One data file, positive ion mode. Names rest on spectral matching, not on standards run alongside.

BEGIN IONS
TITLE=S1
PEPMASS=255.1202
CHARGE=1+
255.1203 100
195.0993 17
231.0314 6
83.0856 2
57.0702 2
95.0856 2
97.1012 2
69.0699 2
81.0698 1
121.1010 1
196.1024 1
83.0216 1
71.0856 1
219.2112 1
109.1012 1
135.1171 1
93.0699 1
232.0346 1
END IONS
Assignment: Likely formula C11H20O5 ([M+Na]+, ion C11H20NaO5+). Estimated probability 0.96. Elutes at 3.1 min.
Peaks: 57.0702 C4H9+ | 69.0699 C5H9+ | 71.0856 C5H11+ | 81.0698 C6H9+ | 83.0856 C6H11+ | 93.0699 C7H9+ | 95.0856 C7H11+ | 97.1012 C7H13+ | 109.1012 C8H13+ | 121.1010 C9H13+ | 135.1171 C10H15+ | 195.0993 C9H16NaO3+ | 255.1203 C11H20NaO5+ precursor

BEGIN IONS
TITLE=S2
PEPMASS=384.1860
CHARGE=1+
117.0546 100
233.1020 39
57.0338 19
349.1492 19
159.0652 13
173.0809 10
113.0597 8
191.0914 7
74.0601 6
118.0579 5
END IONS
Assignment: Likely formula C15H26O10 ([M+NH4]+, ion C15H30NO10+). Likely class: Glycerolipids. Estimated probability 0.98. Elutes at 3.3 min.
Peaks: 57.0338 C3H5O+ | 113.0597 C6H9O2+ | 117.0546 C5H9O3+ | 159.0652 C7H11O4+ | 173.0809 C8H13O4+ | 191.0914 C8H15O5+ | 233.1020 C10H17O6+ | 349.1492 C15H25O9+
Structure candidates for C15H26O10 [M+NH4]+, most likely first: CC(=O)OCC(O)COCC(COCC(O)COC(C)=O)OC(C)=O, p=0.13 | other, p=0.87

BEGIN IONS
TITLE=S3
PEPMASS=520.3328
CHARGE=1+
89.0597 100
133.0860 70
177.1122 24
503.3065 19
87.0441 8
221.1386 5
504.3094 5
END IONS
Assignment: [M+NH4]+ of undecaethylene glycol (C22H46O12); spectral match. OCCOCCOCCOCCOCCOCCOCCOCCOCCOCCOCCO. Class: Organic oxygen compounds / Organooxygen compounds. Elutes at 3.4 min.
Peaks: 87.0441 C4H7O2+ | 89.0597 C4H9O2+ (piece *CCOCCO) | 133.0860 C6H13O3+ (piece *CCOCCOCCO) | 177.1122 C8H17O4+ (piece *CCOCCOCCOCCO) | 221.1386 C10H21O5+ (piece *CCOCCOCCOCCOCCO) | 503.3065 C22H47O12+

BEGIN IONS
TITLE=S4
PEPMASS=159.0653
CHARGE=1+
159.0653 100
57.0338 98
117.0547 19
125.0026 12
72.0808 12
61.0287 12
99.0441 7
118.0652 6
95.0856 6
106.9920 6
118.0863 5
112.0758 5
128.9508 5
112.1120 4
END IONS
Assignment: Ion formula C7H11O4+; adduct and structure open. Estimated probability 0.98. Elutes at 3.4 min.
Peaks: 57.0338 C3H5O+ | 61.0287 C2H5O2+ | 99.0441 C5H7O2+ | 117.0547 C5H9O3+ | 159.0653 C7H11O4+ precursor
Structure candidates, most likely first: 2-acetyloxyprop-1-enyl acetate, CC(=O)OC=C(C)OC(C)=O as [M+H]+, p=0.14 | [(E)-3-acetyloxyprop-2-enyl] acetate, CC(=O)OC=CCOC(C)=O as [M+H]+, p=0.13 | Glyceryl diacetate, CC(=O)OCC(CO)OC(C)=O as [M+H-H2O]+, p=0.05 | other, p=0.68

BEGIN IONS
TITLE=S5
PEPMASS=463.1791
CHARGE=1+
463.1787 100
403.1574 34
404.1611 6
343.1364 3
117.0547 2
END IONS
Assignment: Likely formula C18H32O12 ([M+Na]+, ion C18H32NaO12+). Estimated probability 0.92. Elutes at 3.4 min.
Peaks: 117.0547 C5H9O3+ | 343.1364 C14H24NaO8+ | 403.1574 C16H28NaO10+ | 463.1787 C18H32NaO12+ precursor
Structure candidates for C18H32O12 [M+Na]+, most likely first: CC(=O)OCC(O)COCC(COCC(O)COC(C)=O)OCC(O)COC(C)=O (in silico), p=0.12 | CC(=O)OCC(CO)OCC(COC(CO)COC(C)=O)OC(CO)COC(C)=O (in silico), p=0.03 | other, p=0.85

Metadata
Source: Baboon
Mass spectrometer: Q Exactive
Preparation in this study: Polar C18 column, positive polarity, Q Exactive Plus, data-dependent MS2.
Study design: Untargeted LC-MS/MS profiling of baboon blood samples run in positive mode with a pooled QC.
Sample: material: blood; method: Polar C18, positive polarity, Q Exactive Plus, ddMS2
Data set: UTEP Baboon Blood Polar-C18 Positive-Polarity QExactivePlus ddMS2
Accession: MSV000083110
